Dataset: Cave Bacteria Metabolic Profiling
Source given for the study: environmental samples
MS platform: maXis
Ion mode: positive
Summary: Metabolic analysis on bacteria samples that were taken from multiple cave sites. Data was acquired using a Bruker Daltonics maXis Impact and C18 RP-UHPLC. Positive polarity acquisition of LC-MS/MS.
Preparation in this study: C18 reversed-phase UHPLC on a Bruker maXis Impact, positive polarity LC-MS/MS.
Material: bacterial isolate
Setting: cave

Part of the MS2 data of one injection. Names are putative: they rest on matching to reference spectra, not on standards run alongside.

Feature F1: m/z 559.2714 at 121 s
86.098 7 C5H12N+
129.103 3
130.051 9 C5H8NO3+
136.076 4
147.077 28 C5H11N2O3+
183.149 4 C10H19N2O+
185.055 4
199.071 4
203.068 4
203.104 4
215.142 5
217.081 4
227.067 4
227.102 8
244.129 100 C10H18N3O4+
245.132 17
298.141 4
357.210 4
Which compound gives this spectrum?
Ion C23H39N6O10+, likely [M+H]+ of C23H38N6O10; structure open. Likely class: Polypeptides.

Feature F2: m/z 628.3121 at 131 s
84.081 3
104.053 23 C4H10NS+
129.102 11 C6H13N2O+
130.085 5
141.103 3
147.113 20 C6H15N2O2+
169.099 3
226.155 18 C11H20N3O2+
227.157 2
238.118 7 C11H16N3O3+
244.165 100 C11H22N3O3+
245.168 16
286.123 2
314.116 38
315.119 8
315.202 12
385.154 4
628.312 71 C27H46N7O8S+ (precursor)
Annotation?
Ion C27H46N7O8S+, likely [M+H]+ of C27H45N7O8S; structure open. Likely class: Polypeptides.
Possible structures for C27H45N7O8S [M+H]+ (probability): CSCCC(NC(=O)C(C)NC(=O)C1CCC(=O)N1)C(=O)NC(C)C(=O)N1CCCC1C(=O)NC(CCCCN)C(=O)O (in silico) (0.20); other (0.80)

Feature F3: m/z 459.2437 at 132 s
86.097 8 C5H12N+
102.056 7 C4H8NO2+
107.049 7 C7H7O+
129.101 6 C6H13N2O+
136.076 28 C8H10NO+
137.078 6
155.081 7 C7H11N2O2+
170.116 8
197.128 56 C10H17N2O2+
198.132 9
201.124 8 C9H17N2O3+
215.138 34 C10H19N2O3+
216.144 8
217.118 100 C9H17N2O4+
218.121 13
233.127 6 C13H17N2O2+
261.123 96
262.126 18
What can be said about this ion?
Ion C20H35N4O8+, likely [M+H]+ of C20H34N4O8; structure open. Likely class: Polypeptides.
Possible structures for C20H34N4O8 [M+H]+ (probability): CCC(C)C(NC(=O)C(N)CCC(=O)O)C(=O)N1CCCC1C(=O)NC(C(=O)O)C(C)O (in silico) (0.09); CC(C)CC(NC(=O)C(N)CCC(=O)O)C(=O)N1CCCC1C(=O)NC(C(=O)O)C(C)O (in silico) (0.06); other (0.85)

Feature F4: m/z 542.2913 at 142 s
125.072 6 C6H9N2O+
130.051 8 C5H8NO3+
141.064 6
147.076 27 C5H11N2O3+
158.094 9
159.093 7 C10H11N2+
168.077 8 C7H10N3O2+
169.064 10
169.133 8 C9H17N2O+
186.088 24 C7H12N3O3+
212.102 6
227.104 14
230.115 7
236.138 7
244.129 100
245.131 11
282.144 10
299.169 22
Annotation?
Ion C23H40N7O8+, likely [M+H]+ of C23H39N7O8; structure open. Likely class: Polypeptides.

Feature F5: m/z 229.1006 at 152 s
84.045 7 C4H6NO+
84.082 8 C5H10N+
110.072 7
113.962 4
124.081 6
125.071 100 C6H9N2O+
126.073 21
129.102 5 C6H13N2O+ loss of C4H4OS
130.067 4 C9H8N+ loss of CH9NO2S
143.074 11
153.101 32 C8H13N2O+ loss of C2H4OS
154.065 5
158.096 17
168.087 6
169.093 5
181.098 39 C9H13N2O2+ loss of CH4S
182.100 11
183.053 4
What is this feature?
Ion C10H17N2O2S+, likely [M+H]+ of C10H16N2O2S; structure open.
Possible structures for C10H16N2O2S [M+H]+ (probability): cyclo(methionylpropyl), CSCCC1NC(=O)C2CCCN2C1=O (0.41); other (0.59)

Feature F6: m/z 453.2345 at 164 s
84.081 11 C5H10N+
114.056 3
116.071 13 C5H10NO2+
128.070 4 C6H10NO2+
153.139 87 C9H17N2+
154.142 10
181.134 75 C10H17N2O+
182.136 7
185.129 12 C9H17N2O2+
209.129 100 C11H17N2O2+
210.132 11
213.123 9 C10H17N2O3+
241.117 7
257.113 5 C11H17N2O5+
310.175 8 C15H24N3O4+
338.171 45 C16H24N3O5+
339.173 9
453.233 8 C21H33N4O7+ (precursor)
What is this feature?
Ion C21H33N4O7+, likely [M+H]+ of C21H32N4O7; structure open. Likely class: Polypeptides.

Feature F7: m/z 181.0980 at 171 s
72.875 9
82.050 12
91.061 10
94.065 16 C6H8N+ loss of C3H5NO2
98.062 17
99.918 10
107.059 14 C6H7N2+ loss of C3H6O2
108.051 11
108.080 14 C7H10N+ loss of C2H3NO2
121.077 25 C7H9N2+ loss of C2H4O2
122.083 25
123.089 10
125.071 96 C6H9N2O+ loss of C3H4O
126.076 9
135.093 97 C8H11N2+ loss of CH2O2
136.100 45
153.103 20 C8H13N2O+ loss of CO
181.097 100 C9H13N2O2+ (precursor)
Identity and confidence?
Composition C9H13N2O2+; not identified further.

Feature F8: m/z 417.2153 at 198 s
86.097 5 C5H12N+
110.072 4 C5H8N3+
116.071 17 C5H10NO2+
120.082 28 C8H10N+
127.088 100 C6H11N2O+
128.090 6
129.104 6 C6H13N2O+
155.083 86 C7H11N2O2+
156.086 6
187.106 4
188.071 4
211.144 4
217.134 8 C13H17N2O+
229.154 6 C11H21N2O3+
263.141 6
274.155 5 C15H20N3O2+
282.149 4
302.150 8 C16H20N3O3+
Which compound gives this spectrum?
Ion C21H29N4O5+, likely [M+H]+ of C21H28N4O5; structure open. Likely class: Polypeptides.
Possible structures for C21H28N4O5 [M+H]+ (probability): NC(Cc1ccccc1)C(=O)N1CCCC1C(=O)NCC(=O)N1CCCC1C(=O)O (0.34); NCC(=O)N1CCCC1C(=O)NC(Cc1ccccc1)C(=O)N1CCCC1C(=O)O (in silico) (0.12); other (0.54)

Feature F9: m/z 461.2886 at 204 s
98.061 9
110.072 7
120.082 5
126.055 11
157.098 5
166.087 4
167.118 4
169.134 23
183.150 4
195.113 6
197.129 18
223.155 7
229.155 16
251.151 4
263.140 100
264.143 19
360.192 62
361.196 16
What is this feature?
No annotation.

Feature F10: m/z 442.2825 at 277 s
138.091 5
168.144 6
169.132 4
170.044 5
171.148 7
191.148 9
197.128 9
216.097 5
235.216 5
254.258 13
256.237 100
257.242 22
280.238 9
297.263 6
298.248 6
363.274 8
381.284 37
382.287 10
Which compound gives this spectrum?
Unassigned.

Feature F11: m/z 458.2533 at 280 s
223.074 77 C15H11O2+
256.237 24
264.101 36
265.087 26
269.079 27 C16H13O4+
279.137 64 C19H19O2+
282.111 28 C17H16NO3+
283.132 46 C18H19O3+
296.163 61 C19H22NO2+
320.164 41
325.143 92 C20H21O4+
326.146 27
338.174 59 C21H24NO3+
356.184 100 C21H26NO4+
357.188 26
366.169 36
384.181 24 C22H26NO5+ loss of C4H10O
412.248 29 C25H34NO4+ loss of CH2O2
Best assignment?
Ion C26H36NO6+, likely [M+H]+ of C26H35NO6; structure open.

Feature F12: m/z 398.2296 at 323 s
84.084 12
98.986 17
116.070 13 C5H10NO2+
152.144 9 C10H18N+
155.012 12
172.076 12 C11H10NO+
205.127 10
217.160 13 C15H21O+
219.196 9 C12H27O3+
226.217 18 C14H28NO+
233.101 12
233.190 100 C16H25O+
234.197 32
257.210 45 C15H29O3+
317.976 10
325.132 11
336.778 10
350.150 11
Best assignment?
Fragments are those of a lysophosphatidylethanolamine. Mass fits LPE 12:0, C17H36NO7P, as [M+H]+.

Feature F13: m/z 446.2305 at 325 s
91.056 35 C7H7+
105.069 21 C8H9+
110.073 18
120.080 14 C8H10N+
129.069 16 C10H9+
131.087 15 C10H11+
132.088 11
133.065 32 C9H9O+
134.072 13
155.011 13
157.107 14
173.022 13
213.080 11
254.098 12
274.221 18
287.197 11 C19H27O2+
305.212 100 C19H29O3+
306.214 20
Identity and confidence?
LPE 16:4, C21H36NO7P, [M+H]+; lysophosphatidylethanolamine by its class-specific fragments. Double-bond position and branching are not determined.

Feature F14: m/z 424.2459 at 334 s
91.979 16
95.012 15 C5H3O2+
96.081 17 C6H10N+
111.122 14
129.059 15
152.070 15 C8H10NO2+
157.027 15
163.055 15 C13H7+
166.984 16
183.149 18
252.233 28 C16H30NO+
280.158 22
281.167 15
283.230 100 C17H31O3+
284.231 31
313.210 20
314.213 15 C13H33NO5P+
339.143 16
Best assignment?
[M+H]+ of LPE 14:1, C19H38NO7P (rule-based lipid annotation).

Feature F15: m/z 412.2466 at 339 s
86.098 6
110.071 8
129.102 16
136.081 6
137.132 7 C10H17+
149.097 8 C10H13O+
155.017 7
177.130 7
197.190 12 C13H25O+
219.173 20 C15H23O+
220.110 6
234.196 19
240.229 28
241.235 7
252.138 6 C10H23NO4P+
271.229 100 C16H31O3+
272.228 33
273.060 7
Annotation?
Lipid: LPE 13:0 (C18H38NO7P, [M+H]+).

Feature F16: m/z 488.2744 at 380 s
95.087 6 C7H11+
97.103 4
120.967 38
121.102 5 C9H13+
125.098 6 C8H13O+
135.119 4 C10H15+
139.114 3
163.144 5
164.008 18 C2H8NNaO4P+
195.005 10
325.274 100
326.276 33
327.274 4
347.259 7
445.234 29 C20H39NaO7P+ loss of C2H5N
446.233 11 C19H38NNaO7P+ loss of C3H6
461.194 4
488.272 6 C22H44NNaO7P+ (precursor)
What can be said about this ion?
Ion C22H44NNaO7P+, likely [M+Na]+ of C22H44NO7P; structure open. Likely class: Glycerophospholipids.

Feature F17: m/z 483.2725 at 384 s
81.069 2
95.086 3
97.101 3
98.985 13 H4O4P+
109.102 2
111.118 2
121.101 6 C9H13+
135.118 4
149.133 3
155.012 13
173.021 8 C3H10O6P+
219.212 3
237.223 7 C16H29O+
247.059 4
311.259 100 C19H35O3+
312.262 24
313.265 3
481.264 5
What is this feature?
Ion C22H44O9P+, likely [M+H]+ of C22H43O9P; structure open. Likely class: Glycerophospholipids.

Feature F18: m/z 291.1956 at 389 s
95.085 4
147.045 2
161.098 4
172.953 4
175.111 2
185.130 2
191.111 2
192.113 4
203.106 5 C13H15O2+ loss of C5H12O
217.125 3
217.159 5 C15H21O+ loss of C3H6O2
219.139 5 C14H19O2+ loss of C4H8O
233.155 35 C15H21O2+ loss of C3H6O
234.156 6
249.186 100 C16H25O2+ loss of C2H2O
250.189 15
259.172 2
291.194 2 C18H27O3+ (precursor)
Best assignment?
Composition C18H27O3+; not identified further.
Possible structures (probability): COC(=O)CC(O)c1cc(C(C)(C)C)c(O)c(C(C)(C)C)c1 as [M+H-H2O]+ (0.08); 1-(3,5-ditert-butyl-4-hydroxyphenyl)butane-1,3-dione, CC(=O)CC(=O)c1cc(C(C)(C)C)c(O)c(C(C)(C)C)c1 as [M+H]+ (0.05); other (0.87)

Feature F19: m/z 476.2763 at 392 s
120.967 12 C2H2O4P+
135.049 4
163.085 4
176.991 7
195.003 23
201.133 5
249.109 6
313.275 49 C19H37O3+
314.276 21
339.288 6
415.225 31 C19H37NaO6P+ loss of C2H7NO
416.224 5
433.233 100 C19H39NaO7P+ loss of C2H5N
433.326 4
434.234 18
435.235 6
449.202 8
476.276 10 C21H44NNaO7P+ (precursor)
Which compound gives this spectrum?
[M+Na]+ of C21H44NO7P. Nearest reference: LPE 16:0; the fit is partial. (lysophosphatidylethanolamine)

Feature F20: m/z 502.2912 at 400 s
120.968 7 C2H2O4P+
164.007 3 C2H8NNaO4P+
172.099 5
176.991 6 C3H7NaO5P+
195.004 18
339.290 28
340.292 9
361.273 3 C21H38NaO3+
379.284 9 C21H40NaO4+
441.241 12 C21H39NaO6P+ loss of C2H7NO
442.243 4
459.249 100 C21H41NaO7P+ loss of C2H5N
459.308 5
460.254 25
461.257 6
475.215 8
476.220 5
502.294 8 C23H46NNaO7P+ (precursor)
Annotation?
Level 3: C23H46NO7P | [M+Na]+ | LPE 18:1 or isomer. Class: lysophosphatidylethanolamine.

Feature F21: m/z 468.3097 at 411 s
120.074 9
123.116 10 C9H15+
139.114 11
142.030 10
172.101 16
191.186 11
197.124 12
216.065 24
235.142 9
259.090 11
295.232 10
296.296 25 C19H38NO+
327.292 100 C20H39O3+
328.295 22
339.795 9
345.201 9 C14H34O7P+
351.196 10
388.245 10 C16H39NO7P+ loss of C6H8
Identity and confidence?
Fragments are those of a lysophosphatidylethanolamine. Mass fits LPE 17:0, C22H46NO7P, as [M+H]+. Branching and the place of the chain on the backbone are not determined.
